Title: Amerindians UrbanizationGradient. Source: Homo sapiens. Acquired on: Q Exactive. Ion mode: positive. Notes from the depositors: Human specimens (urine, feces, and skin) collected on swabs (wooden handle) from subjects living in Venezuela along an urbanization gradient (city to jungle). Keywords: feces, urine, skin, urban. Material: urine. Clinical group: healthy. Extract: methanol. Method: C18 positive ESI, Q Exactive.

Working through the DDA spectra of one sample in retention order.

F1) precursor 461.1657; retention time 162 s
strong (>30%): 207.102 [C12H15O3+] 249.112 [C14H17O4+] 267.122 [C14H19O5+ (loss of C6H10O7)]
medium (5-30%): 149.096 [C10H13O+] 153.055 [C8H9O3+] 162.113 165.055 [C9H9O3+] 189.091 [C12H13O2+] 193.050 [C10H9O4+] 203.107 [C13H15O2+] 211.060 [C10H11O5+] 221.117 [C13H17O3+] 231.102 [C14H15O3+] 285.132 [C14H21O6+ (loss of C6H8O6)]
Result: Ion C20H29O12+, likely [M+H]+ of C20H28O12; structure open.

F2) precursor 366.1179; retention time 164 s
strong (>30%): 130.065 [C9H8N+] 172.076 [C11H10NO+ (loss of C6H10O7)] 190.086 [C11H12NO2+ (loss of C6H8O6)]
Result: Ion C17H20NO8+, likely [M+H]+ of C17H19NO8; structure open.
Candidates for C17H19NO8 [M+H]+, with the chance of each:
  O=C(O)CCc1cn(C2OC(C(=O)O)C(O)C(O)C2O)c2ccccc12 (in silico) (0.12)
  something else (0.88)

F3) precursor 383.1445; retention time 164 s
strong (>30%): 130.065 [C9H8N+] 172.076 [C11H10NO+] 190.086 [C11H12NO2+ (loss of C6H11NO6)]
medium (5-30%): 191.090
Result: Ion C17H23N2O8+, likely [M+NH4]+ of C17H19NO8; structure open.
Candidates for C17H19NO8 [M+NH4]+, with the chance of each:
  O=C(O)CCc1cn(C2OC(C(=O)O)C(O)C(O)C2O)c2ccccc12 (in silico) (0.14)
  something else (0.86)
